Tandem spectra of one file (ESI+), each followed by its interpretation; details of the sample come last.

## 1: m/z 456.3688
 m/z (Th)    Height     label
 127.0743       467
 312.3298       629
 315.3055      1874 C23H39+
 317.3228       819 C23H41+
 333.3147      4038 C23H41O+
 351.3271      4749 C23H43O2+
 361.3120      1506 C24H41O2+
 379.3221      1029 C24H43O3+
 395.3518      1008 C25H47O3+
 415.2738       778
 421.3321       803 C26H45O4+
 439.3421     10000 C26H47O5+
 449.3398      1558
 456.3703      4219 C26H50NO5+ precursor
Interpretation: Ion formula C26H50NO5+; adduct and structure open. tR 4.0 min.

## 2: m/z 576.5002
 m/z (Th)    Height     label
 279.2325      5205 C18H31O2+
 315.3048       930 C23H39+
 333.3164      2313 C23H41O+
 351.3247      1932 C23H43O2+
 361.3111      1272 C24H41O2+
 379.3229       520 C24H43O3+
 395.3528       974 C25H47O3+
 415.2696       406
 417.3812       456
 421.3359       826
 439.3434      5913
 447.3444       400 C28H47O4+
 456.3694      2649
 523.4521       449 C36H59O2+
 541.4600      1046 C36H61O3+
 559.4715     10000 C36H63O4+
 576.4979      5737 C36H66NO4+ precursor
Interpretation: C36H66NO4+; most likely C36H62O4 as [M+NH4]+. No structure assigned. tR 4.0 min.

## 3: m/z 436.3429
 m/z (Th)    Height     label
 113.1332       437  C8H17+
 149.0231      9365 C8H5O3+
 167.0333      1699 C8H7O4+
 279.1599      1293 C16H23O4+
 391.2844      7051 C24H39O4+
 429.2385      1170
 436.3412     10000 C26H46NO4+ precursor
Interpretation: C26H46NO4+; most likely C26H42O4 as [M+NH4]+. No structure assigned. tR 4.1 min.

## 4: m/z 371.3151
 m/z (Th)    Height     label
  55.0636      1697
  57.0762      1209
  59.0656      1171
  71.0875       578
  83.0518      1875
 101.0605       843 C5H9O2+
 111.0451      4016 C6H7O2+
 129.0554     10000 C6H9O3+
 147.0662      8228 C6H11O4+
 241.1791      1421 C14H25O3+
 241.1997      2842
 259.1912      1841 C14H27O4+
 326.3429      8535
 354.3133       430
 354.3491       861
 371.3182      4773 C22H43O4+ precursor
Interpretation: C22H43O4+; most likely C22H42O4 as [M+H]+. No structure assigned. tR 4.3 min.
Possible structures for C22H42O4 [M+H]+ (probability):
  Di(2-ethylhexyl) adipate, CCCCC(CC)COC(=O)CCCCC(=O)OCC(CC)CCCC: 0.30
  Dioctyl adipate, CCCCCCCCOC(=O)CCCCC(=O)OCCCCCCCC: 0.11
  none of these: 0.59

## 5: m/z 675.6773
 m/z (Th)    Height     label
 303.3059       771 C22H39+
 321.3166      1646 C22H41O+
 338.3425     10000 C22H44NO+
 675.6765      3665 C44H87N2O2+ precursor
Interpretation: Ion formula C44H87N2O2+; adduct and structure open. Class: Fatty Acyls. tR 4.5 min.

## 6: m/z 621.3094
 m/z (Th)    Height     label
 215.1427       133 C15H19O+
 223.0514       518
 271.2055       334 C19H27O+
 279.1146       479
 335.1768       511
 397.0599       143 C17H19O7P2+
 433.1536       186 C19H31O7P2+
 453.1219       819 C21H27O7P2+
 509.1855      2788 C25H35O7P2+
 565.2477      1747 C29H43O7P2+
 621.3102     10000 C33H51O7P2+ precursor
Interpretation: C33H51O7P2+; most likely C33H50O7P2 as [M+H]+. No structure assigned. Class: Benzene and substituted derivatives. tR 4.9 min.
Possible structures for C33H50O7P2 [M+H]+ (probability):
  CC(C)(C)c1ccc(OP2OCC3(CO2)COP(=O)(Oc2ccc(C(C)(C)C)cc2C(C)(C)C)OC3)c(C(C)(C)C)c1: 0.30
  CC(C)(C)c1ccc(OP2(=O)OCC3(CO2)COP(=O)(c2ccc(C(C)(C)C)cc2C(C)(C)C)OC3)c(C(C)(C)C)c1 (in silico): 0.04
  none of these: 0.66

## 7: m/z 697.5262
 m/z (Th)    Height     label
 514.4597      1952
 608.4637      1383
 638.4525      3066 C34H66NNaO6P+
 697.5265     10000 C37H75N2NaO6P+ precursor
Interpretation: [M+Na]+ of SM 32:1;O2, C37H75N2O6P. tR 5.2 min.

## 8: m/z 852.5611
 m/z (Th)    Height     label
 575.5039     10000 C37H67O4+
 630.4484       546 C34H65NO7P+
 798.5637       916
 835.5346      1490 C43H80O13P+
 852.5611      1599 C43H83NO13P+ precursor
Interpretation: Lipid: PI 34:2 (C43H79O13P, [M+NH4]+). Only the total of carbons and double bonds is known. tR 5.2 min.

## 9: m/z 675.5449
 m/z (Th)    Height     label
 125.0014       327
 184.0731      6968 C5H15NO4P+
 350.3450       438
 352.3568      4966 C23H46NO+
 675.5425     10000 C37H76N2O6P+ precursor
Interpretation: Level 3: SM 32:1;O2 | C37H75N2O6P | [M+H]+. Sum composition; the individual chains are not resolved. tR 5.3 min.

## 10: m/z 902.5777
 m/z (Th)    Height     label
 339.2898       468 C21H39O3+
 625.5199     10000
 858.5729       555
 885.5480      1558 C47H82O13P+
 902.5761      1630 C47H85NO13P+ precursor
Interpretation: [M+NH4]+ of PI 38:5, C47H81O13P (rule-based lipid annotation). Only the total of carbons and double bonds is known. tR 5.3 min.

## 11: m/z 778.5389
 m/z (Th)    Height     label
 184.0733      2598 C5H15NO4P+
 689.5573       437
 704.5219      1411
 778.5379     10000 C44H77NO8P+ precursor
Interpretation: Level 3: PC 36:6 | C44H76NO8P | [M+H]+. tR 5.5 min.

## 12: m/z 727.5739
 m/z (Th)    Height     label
 184.0741      5542 C5H15NO4P+
 327.2934       354
 504.4359       506
 613.5204      2200
 668.4387       279
 727.5756     10000 C41H80N2O6P+ precursor
Interpretation: [M+H]+ of SM 36:3;O2, C41H79N2O6P (rule-based lipid annotation). Sum composition; the individual chains are not resolved. tR 5.6 min.

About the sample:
Source: Mus musculus
Treatment: maternal control diet plus BPA
Time: 10 months
Material: plasma
Data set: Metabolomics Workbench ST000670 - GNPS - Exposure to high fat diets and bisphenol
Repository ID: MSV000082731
